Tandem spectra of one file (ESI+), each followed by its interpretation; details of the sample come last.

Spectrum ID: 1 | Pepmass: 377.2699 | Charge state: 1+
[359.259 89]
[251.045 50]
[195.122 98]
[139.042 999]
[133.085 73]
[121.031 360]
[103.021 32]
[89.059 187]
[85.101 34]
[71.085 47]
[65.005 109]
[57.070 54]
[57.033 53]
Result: Formula only (level 4): C20H40O4S, [M+H]+. Retention time: 662 s.
Fragment ions: 359.259 = C20H39O3S+ (loss of H2O); 139.042 = C4H11O3S+; 121.031 = C4H9O2S+; 71.085 = C5H11+; 65.005 = CH5OS+; 57.070 = C4H9+; 57.033 = C3H5O+

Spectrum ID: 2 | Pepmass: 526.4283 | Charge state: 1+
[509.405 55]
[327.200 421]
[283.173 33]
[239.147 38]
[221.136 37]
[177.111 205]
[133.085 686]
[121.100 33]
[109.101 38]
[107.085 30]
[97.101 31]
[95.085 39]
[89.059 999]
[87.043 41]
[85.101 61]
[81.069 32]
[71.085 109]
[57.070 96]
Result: Ion C27H60NO8+, likely [M+NH4]+ of C27H56O8; structure open. Likely class: Organooxygen compounds. Retention time: 662 s.
Fragment ions: 327.200 = C14H31O8+; 87.043 = C4H7O2+; 85.101 = C6H13+; 71.085 = C5H11+; 57.070 = C4H9+
Ranked candidates for C27H56O8 [M+NH4]+: CCCCCCCCCCCCCOCCOCCOCCOCCOCCOCCOCCO, p=0.19; CCCCCCCCCCCC(C)OCCOCCOCCOCCOCCOCCOCCO (in silico), p=0.10; other, p=0.71

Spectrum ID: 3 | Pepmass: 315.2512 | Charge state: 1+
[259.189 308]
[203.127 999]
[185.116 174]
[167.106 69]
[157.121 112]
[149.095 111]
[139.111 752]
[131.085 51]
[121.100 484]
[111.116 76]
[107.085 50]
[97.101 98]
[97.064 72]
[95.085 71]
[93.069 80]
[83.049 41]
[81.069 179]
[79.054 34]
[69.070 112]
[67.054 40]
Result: Dibutyl sebacate, C18H34O4, [M+H]+, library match (level 2). SMILES CCCCOC(=O)CCCCCCCCC(=O)OCCCC. Belongs to Lipids and lipid-like molecules > Fatty Acyls. Retention time: 662 s.
Fragment ions: 259.189 = C14H27O4+ (loss of C4H8); 203.127 = C10H19O4+; 185.116 = C10H17O3+; 167.106 = C10H15O2+; 157.121 = C9H17O2+; 149.095 = C10H13O+; 139.111 = C9H15O+; 131.085 = C10H11+; 121.100 = C9H13+; 111.116 = C8H15+; 107.085 = C8H11+; 97.101 = C7H13+; 97.064 = C6H9O+; 95.085 = C7H11+; 93.069 = C7H9+; 83.049 = C5H7O+; 81.069 = C6H9+; 79.054 = C6H7+; 69.070 = C5H9+; 67.054 = C5H7+

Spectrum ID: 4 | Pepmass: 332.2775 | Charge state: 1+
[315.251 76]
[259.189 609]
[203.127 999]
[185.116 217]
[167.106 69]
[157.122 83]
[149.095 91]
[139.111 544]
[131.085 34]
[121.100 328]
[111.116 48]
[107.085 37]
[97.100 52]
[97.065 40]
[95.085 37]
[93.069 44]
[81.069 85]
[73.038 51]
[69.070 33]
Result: Best structure, with high confidence: Dibutyl sebacate, CCCCOC(=O)CCCCCCCCC(=O)OCCCC (C18H34O4, [M+NH4]+). Likely class: Fatty Acyls. Retention time: 662 s.
Fragment ions: 315.251 = C18H35O4+ (loss of NH3); 259.189 = C14H27O4+ (loss of C4H11N); 203.127 = C10H19O4+; 167.106 = C10H15O2+; 157.122 = C9H17O2+; 149.095 = C10H13O+; 139.111 = C9H15O+; 121.100 = C9H13+; 111.116 = C8H15+; 97.100 = C7H13+; 97.065 = C6H9O+; 93.069 = C7H9+; 81.069 = C6H9+
Ranked candidates for C18H34O4 [M+NH4]+: Dibutyl sebacate, CCCCOC(=O)CCCCCCCCC(=O)OCCCC, p=0.94; other, p=0.06

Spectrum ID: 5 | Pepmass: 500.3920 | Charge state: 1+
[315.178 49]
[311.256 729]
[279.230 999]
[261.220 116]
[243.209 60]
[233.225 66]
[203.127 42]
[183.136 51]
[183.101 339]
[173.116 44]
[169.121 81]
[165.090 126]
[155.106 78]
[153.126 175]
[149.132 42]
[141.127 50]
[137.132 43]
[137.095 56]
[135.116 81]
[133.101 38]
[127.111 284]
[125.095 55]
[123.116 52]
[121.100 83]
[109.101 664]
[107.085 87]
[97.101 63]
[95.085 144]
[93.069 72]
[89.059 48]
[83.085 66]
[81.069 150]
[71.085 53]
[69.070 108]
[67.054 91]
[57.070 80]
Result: The ion is C28H54NO6+. Retention time: 667 s.
Fragment ions: 315.178 = C16H27O6+; 311.256 = C19H35O3+; 279.230 = C18H31O2+; 261.220 = C18H29O+; 243.209 = C18H27+; 233.225 = C17H29+; 203.127 = C10H19O4+; 183.136 = C11H19O2+; 183.101 = C10H15O3+; 173.116 = C9H17O3+; 169.121 = C10H17O2+; 165.090 = C10H13O2+; 155.106 = C9H15O2+; 153.126 = C10H17O+; 149.132 = C11H17+; 141.127 = C9H17O+; 137.132 = C10H17+; 137.095 = C9H13O+; 135.116 = C10H15+; 127.111 = C8H15O+; 125.095 = C8H13O+; 123.116 = C9H15+; 121.100 = C9H13+; 109.101 = C8H13+; 107.085 = C8H11+; 97.101 = C7H13+; 95.085 = C7H11+; 93.069 = C7H9+; 83.085 = C6H11+; 81.069 = C6H9+; 71.085 = C5H11+; 69.070 = C5H9+; 67.054 = C5H7+; 57.070 = C4H9+

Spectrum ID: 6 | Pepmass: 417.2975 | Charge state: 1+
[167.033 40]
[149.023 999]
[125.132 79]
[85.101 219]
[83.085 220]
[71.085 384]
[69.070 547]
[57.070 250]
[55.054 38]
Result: Best ion formula, uncertain: C26H41O4+. Retention time: 668 s.
Fragment ions: 149.023 = C8H5O3+; 125.132 = C9H17+; 85.101 = C6H13+; 83.085 = C6H11+; 71.085 = C5H11+; 69.070 = C5H9+; 57.070 = C4H9+

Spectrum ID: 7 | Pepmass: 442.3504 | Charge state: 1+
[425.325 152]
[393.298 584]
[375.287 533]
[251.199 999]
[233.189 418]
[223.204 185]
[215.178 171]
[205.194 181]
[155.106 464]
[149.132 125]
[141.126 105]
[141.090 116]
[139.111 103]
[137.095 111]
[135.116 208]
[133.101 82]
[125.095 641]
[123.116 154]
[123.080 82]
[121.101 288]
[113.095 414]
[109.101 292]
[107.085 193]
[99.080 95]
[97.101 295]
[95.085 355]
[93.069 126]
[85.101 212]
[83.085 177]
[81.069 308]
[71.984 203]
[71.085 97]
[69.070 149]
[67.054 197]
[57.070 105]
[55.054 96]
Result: Ion C25H48NO5+, likely [M+NH4]+ of C25H44O5; structure open. Retention time: 669 s.
Fragment ions: 425.325 = C25H45O5+ (loss of NH3); 393.298 = C24H41O4+ (loss of CH7NO); 375.287 = C24H39O3+ (loss of CH9NO2); 251.199 = C16H27O2+; 233.189 = C16H25O+; 223.204 = C15H27O+; 215.178 = C16H23+; 205.194 = C15H25+; 155.106 = C9H15O2+; 149.132 = C11H17+; 141.126 = C9H17O+; 141.090 = C8H13O2+; 139.111 = C9H15O+; 137.095 = C9H13O+; 135.116 = C10H15+; 133.101 = C10H13+; 125.095 = C8H13O+; 123.116 = C9H15+; 123.080 = C8H11O+; 121.101 = C9H13+; 113.095 = C7H13O+; 109.101 = C8H13+; 107.085 = C8H11+; 99.080 = C6H11O+; 97.101 = C7H13+; 95.085 = C7H11+; 93.069 = C7H9+; 85.101 = C6H13+; 83.085 = C6H11+; 81.069 = C6H9+; 71.085 = C5H11+; 69.070 = C5H9+; 67.054 = C5H7+; 57.070 = C4H9+; 55.054 = C4H7+

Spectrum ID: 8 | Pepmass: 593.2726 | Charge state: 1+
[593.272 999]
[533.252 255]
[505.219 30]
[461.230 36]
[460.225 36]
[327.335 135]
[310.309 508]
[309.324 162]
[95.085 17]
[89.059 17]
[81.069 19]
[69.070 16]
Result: Formula only (level 4): ion C23H44ClF2N4O9+; adduct uncertain. Retention time: 670 s.
Fragment ions: 593.272 = precursor; 533.252 = C21H40ClF2N4O7+ (loss of C2H4O2); 505.219 = C22H35ClFN4O6+ (loss of CH9FO3); 460.225 = C20H37ClF2NO6+; 327.335 = C20H43N2O+; 310.309 = C20H40NO+; 309.324 = C20H41N2+

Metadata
Listed for the study as a whole: environmental samples, Synechococcus
Acquired on: Q Exactive Plus
Preparation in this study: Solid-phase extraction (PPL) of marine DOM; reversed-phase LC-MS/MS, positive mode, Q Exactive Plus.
Sample: method: positive mode MS2, Q Exactive Plus; material: algal extract
Project: DOM Inter-Laboratory-LCMS-2021-Lab030
Tags: DOM, Interlab study
